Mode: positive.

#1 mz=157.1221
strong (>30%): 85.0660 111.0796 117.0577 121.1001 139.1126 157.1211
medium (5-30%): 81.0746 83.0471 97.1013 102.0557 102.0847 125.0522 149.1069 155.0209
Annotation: Ion C9H17O2+, likely [M+H]+ of C9H16O2; structure open. Confidence 0.94. Retention 3.7 min.
Ranked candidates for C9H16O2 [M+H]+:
Delta-nonalactone, CCCCC1CCCC(=O)O1 39%
-Nonanolactone, CCCCCC1CCC(=O)O1 7%
Allyl 2-ethylbutyrate, C=CCOC(=O)C(CC)CC 4%
something else 50%
Peak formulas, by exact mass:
85.0660 = C5H9O+ (C4H8O lost)
97.1013 = C7H13+ (C2H4O2 lost)
111.0796 = C7H11O+ (C2H6O lost)
121.1001 = C9H13+ (2 H2O lost)
139.1126 = C9H15O+ (H2O lost)
157.1211 = precursor

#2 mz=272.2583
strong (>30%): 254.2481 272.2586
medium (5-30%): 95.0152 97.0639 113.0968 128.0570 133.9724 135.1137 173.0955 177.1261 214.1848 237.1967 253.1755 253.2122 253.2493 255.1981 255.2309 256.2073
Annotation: Composition C16H34NO2+; not identified further. Confidence 0.99. Retention 4.9 min.
Peak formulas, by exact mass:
97.0639 = C6H9O+
113.0968 = C7H13O+
254.2481 = C16H32NO+ (H2O lost)
255.2309 = C16H31O2+ (NH3 lost)
272.2586 = precursor

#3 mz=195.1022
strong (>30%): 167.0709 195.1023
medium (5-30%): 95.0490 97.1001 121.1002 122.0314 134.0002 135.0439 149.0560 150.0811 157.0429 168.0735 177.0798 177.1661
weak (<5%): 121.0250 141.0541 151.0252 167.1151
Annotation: Ion C11H15O3+, likely [M+H]+ of C11H14O3; structure open. Confidence 0.98. Retention 5.2 min.
Ranked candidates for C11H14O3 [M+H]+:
Butyl paraben, CCCCOC(=O)c1ccc(O)cc1 32%
something else 68%
Peak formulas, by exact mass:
95.0490 = C6H7O+
97.1001 = C7H13+ (C4H2O3 lost)
121.1002 = C9H13+ (C2H2O3 lost)
135.0439 = C8H7O2+ (C3H8O lost)
141.0541 = C7H9O3+ (C4H6 lost)
167.0709 = C9H11O3+ (C2H4 lost)
195.1023 = precursor

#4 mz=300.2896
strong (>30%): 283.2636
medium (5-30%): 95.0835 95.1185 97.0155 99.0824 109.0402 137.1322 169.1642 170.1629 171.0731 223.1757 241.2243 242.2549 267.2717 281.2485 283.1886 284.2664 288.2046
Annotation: Composition C18H38NO2+; not identified further. Confidence 0.97. Retention 6.3 min.
Peak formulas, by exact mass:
99.0824 = C6H11O+
137.1322 = C10H17+
283.2636 = C18H35O2+ (NH3 lost)

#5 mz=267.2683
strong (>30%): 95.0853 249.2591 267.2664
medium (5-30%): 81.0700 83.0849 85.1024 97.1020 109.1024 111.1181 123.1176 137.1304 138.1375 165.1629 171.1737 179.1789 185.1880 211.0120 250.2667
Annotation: Composition C18H35O+; not identified further. Confidence 1.00. Retention 6.8 min.
Peak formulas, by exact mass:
81.0700 = C6H9+
83.0849 = C6H11+
85.1024 = C6H13+
95.0853 = C7H11+
97.1020 = C7H13+
109.1024 = C8H13+
111.1181 = C8H15+
123.1176 = C9H15+
165.1629 = C12H21+
171.1737 = C11H23O+ (C7H12 lost)
179.1789 = C13H23+ (C5H12O lost)
185.1880 = C12H25O+ (C6H10 lost)
249.2591 = C18H33+ (H2O lost)
267.2664 = precursor

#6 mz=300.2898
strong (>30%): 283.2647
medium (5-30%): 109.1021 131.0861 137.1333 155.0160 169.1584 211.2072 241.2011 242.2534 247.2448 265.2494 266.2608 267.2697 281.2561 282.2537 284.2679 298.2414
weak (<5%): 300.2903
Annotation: Composition C18H38NO2+; not identified further. Confidence 0.92. Retention 7.1 min.
Peak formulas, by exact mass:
109.1021 = C8H13+
137.1333 = C10H17+
169.1584 = C11H21O+
211.2072 = C14H27O+ (C4H11NO lost)
247.2448 = C18H31+ (2 H2O + NH3 lost)
283.2647 = C18H35O2+ (NH3 lost)
300.2903 = precursor

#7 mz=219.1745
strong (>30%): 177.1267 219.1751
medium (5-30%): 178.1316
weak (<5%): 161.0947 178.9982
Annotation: Composition C15H23O+; not identified further. Confidence 0.97. Retention 7.2 min.
Peak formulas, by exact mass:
161.0947 = C11H13O+ (C4H10 lost)
177.1267 = C12H17O+ (C3H6 lost)
219.1751 = precursor

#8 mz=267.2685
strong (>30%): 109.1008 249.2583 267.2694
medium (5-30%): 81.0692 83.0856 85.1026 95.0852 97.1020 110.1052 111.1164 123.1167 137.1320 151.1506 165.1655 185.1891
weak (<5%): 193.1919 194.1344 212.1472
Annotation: Composition C18H35O+; not identified further. Confidence 1.00. Retention 7.4 min.
Peak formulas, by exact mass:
81.0692 = C6H9+
83.0856 = C6H11+
85.1026 = C6H13+
95.0852 = C7H11+
97.1020 = C7H13+
109.1008 = C8H13+
111.1164 = C8H15+
123.1167 = C9H15+
137.1320 = C10H17+
165.1655 = C12H21+
185.1891 = C12H25O+ (C6H10 lost)
249.2583 = C18H33+ (H2O lost)
267.2694 = precursor

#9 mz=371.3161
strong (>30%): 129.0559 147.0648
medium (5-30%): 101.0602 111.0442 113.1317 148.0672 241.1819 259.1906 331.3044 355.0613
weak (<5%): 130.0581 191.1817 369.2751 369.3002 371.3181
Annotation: Level 3: C22H42O4 | [M+H]+ | Di(2-ethylhexyl) adipate or isomer | CCCCC(CC)COC(=O)CCCCC(=O)OCC(CC)CCCC. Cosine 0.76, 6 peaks. Retention 8.3 min.
Peak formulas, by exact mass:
101.0602 = C5H9O2+
111.0442 = C6H7O2+
129.0559 = C6H9O3+
147.0648 = C6H11O4+
241.1819 = C14H25O3+
259.1906 = C14H27O4+
371.3181 = precursor

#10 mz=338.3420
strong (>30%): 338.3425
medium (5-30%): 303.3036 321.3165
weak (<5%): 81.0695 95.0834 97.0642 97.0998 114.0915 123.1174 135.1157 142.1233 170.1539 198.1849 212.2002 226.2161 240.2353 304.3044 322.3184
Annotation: Ion C22H44NO+, likely [M+H]+ of C22H43NO; structure open. Likely class: Fatty Acyls. Confidence 0.97. Retention 8.4 min.
Peak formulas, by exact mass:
81.0695 = C6H9+
97.0642 = C6H9O+
97.0998 = C7H13+
114.0915 = C6H12NO+
123.1174 = C9H15+
135.1157 = C10H15+
142.1233 = C8H16NO+
170.1539 = C10H20NO+
198.1849 = C12H24NO+
212.2002 = C13H26NO+
226.2161 = C14H28NO+
240.2353 = C15H30NO+ (C7H14 lost)
303.3036 = C22H39+ (H2O + NH3 lost)
321.3165 = C22H41O+ (NH3 lost)
338.3425 = precursor

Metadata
MS platform: maXis
Sample: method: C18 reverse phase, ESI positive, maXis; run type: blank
Data set: Shiseido skin samples
Repository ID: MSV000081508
